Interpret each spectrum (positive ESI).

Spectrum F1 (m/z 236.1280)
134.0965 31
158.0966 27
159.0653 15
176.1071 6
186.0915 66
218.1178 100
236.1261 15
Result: C13H18NO3+; most likely C13H17NO3 as [M+H]+. No structure assigned. tR 248 s.
Peaks: m/z 134.0965 C9H12N+; m/z 158.0966 C11H12N+ (loss of C2H6O3); m/z 176.1071 C11H14NO+ (loss of C2H4O2); m/z 186.0915 C12H12NO+ (loss of CH6O2); m/z 218.1178 C13H16NO2+ (loss of H2O); m/z 236.1261 C13H18NO3+ precursor

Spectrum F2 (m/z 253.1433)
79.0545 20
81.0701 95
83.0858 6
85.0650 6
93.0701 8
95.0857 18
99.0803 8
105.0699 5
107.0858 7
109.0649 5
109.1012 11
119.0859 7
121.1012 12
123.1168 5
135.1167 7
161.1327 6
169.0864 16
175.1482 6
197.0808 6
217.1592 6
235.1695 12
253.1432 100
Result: Composition C14H21O4+; not identified further. tR 243 s.
Peaks: m/z 79.0545 C6H7+; m/z 81.0701 C6H9+; m/z 83.0858 C6H11+; m/z 85.0650 C5H9O+; m/z 93.0701 C7H9+; m/z 95.0857 C7H11+; m/z 99.0803 C6H11O+; m/z 105.0699 C8H9+; m/z 107.0858 C8H11+; m/z 109.0649 C7H9O+; m/z 109.1012 C8H13+; m/z 119.0859 C9H11+; m/z 121.1012 C9H13+; m/z 123.1168 C9H15+; m/z 135.1167 C10H15+; m/z 161.1327 C12H17+ (loss of C2H4O4); m/z 169.0864 C9H13O3+ (loss of C5H8O); m/z 175.1482 C13H19+ (loss of CH2O4); m/z 197.0808 C10H13O4+ (loss of C4H8); m/z 253.1432 C14H21O4+ precursor

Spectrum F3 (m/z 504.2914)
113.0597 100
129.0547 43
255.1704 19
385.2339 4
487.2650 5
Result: C23H42N3O9+; most likely C23H38N2O9 as [M+NH4]+. No structure assigned. Likely class: Carboxylic acids and derivatives. tR 245 s.
Peaks: m/z 113.0597 C6H9O2+; m/z 129.0547 C6H9O3+; m/z 255.1704 C13H23N2O3+; m/z 385.2339 C19H33N2O6+; m/z 487.2650 C23H39N2O9+ (loss of NH3)

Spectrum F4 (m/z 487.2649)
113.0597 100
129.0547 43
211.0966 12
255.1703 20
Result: C23H39N2O9+; most likely C23H38N2O9 as [M+H]+. No structure assigned. tR 245 s.
Peaks: m/z 113.0597 C6H9O2+; m/z 129.0547 C6H9O3+; m/z 211.0966 C11H15O4+; m/z 255.1703 C13H23N2O3+

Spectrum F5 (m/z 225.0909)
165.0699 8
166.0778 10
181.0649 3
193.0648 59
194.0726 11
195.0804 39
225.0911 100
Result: Composition C15H13O2+; not identified further. tR 267 s.
Peaks: m/z 165.0699 C13H9+ (loss of C2H4O2); m/z 166.0778 C13H10+•; m/z 181.0649 C13H9O+ (loss of C2H4O); m/z 193.0648 C14H9O+ (loss of CH4O); m/z 194.0726 C14H10O+•; m/z 195.0804 C14H11O+ (loss of CH2O); m/z 225.0911 C15H13O2+ precursor

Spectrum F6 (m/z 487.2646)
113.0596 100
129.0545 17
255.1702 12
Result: Composition C23H39N2O9+; not identified further. tR 267 s.
Peaks: m/z 113.0596 C6H9O2+; m/z 129.0545 C6H9O3+; m/z 255.1702 C13H23N2O3+

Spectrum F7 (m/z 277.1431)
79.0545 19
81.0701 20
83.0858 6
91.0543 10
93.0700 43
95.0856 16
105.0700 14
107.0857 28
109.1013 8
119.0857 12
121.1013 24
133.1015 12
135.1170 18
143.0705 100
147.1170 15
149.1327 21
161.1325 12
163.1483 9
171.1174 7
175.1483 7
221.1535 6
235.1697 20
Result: Composition C16H21O4+; not identified further. May be an in-source fragment. tR 254 s.
Peaks: m/z 79.0545 C6H7+; m/z 81.0701 C6H9+; m/z 83.0858 C6H11+; m/z 91.0543 C7H7+; m/z 93.0700 C7H9+; m/z 95.0856 C7H11+; m/z 105.0700 C8H9+; m/z 107.0857 C8H11+; m/z 109.1013 C8H13+; m/z 119.0857 C9H11+; m/z 121.1013 C9H13+; m/z 133.1015 C10H13+; m/z 135.1170 C10H15+; m/z 143.0705 C7H11O3+; m/z 147.1170 C11H15+; m/z 149.1327 C11H17+; m/z 161.1325 C12H17+; m/z 163.1483 C12H19+; m/z 171.1174 C13H15+; m/z 175.1483 C13H19+; m/z 221.1535 C14H21O2+ (loss of C2O2)

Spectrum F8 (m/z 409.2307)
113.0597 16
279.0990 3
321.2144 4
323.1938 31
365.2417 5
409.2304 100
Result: C19H34N2NaO6+; most likely C19H34N2O6 as [M+Na]+. No structure assigned. tR 272 s.
Peaks: m/z 113.0597 C6H9O2+; m/z 321.2144 C16H30N2NaO3+ (loss of C3H4O3); m/z 323.1938 C15H28N2NaO4+ (loss of C4H6O2); m/z 365.2417 C18H34N2NaO4+ (loss of CO2); m/z 409.2304 C19H34N2NaO6+ precursor

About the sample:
Organism: Homo sapiens
Acquired on: Q Exactive
Sample metadata: method: C18 reverse phase, ESI positive, Q Exactive; clinical group: no disease reported; material: tooth powder; extract: methanol-water (1:1)
Dataset: phase2 1000 teeth
Repository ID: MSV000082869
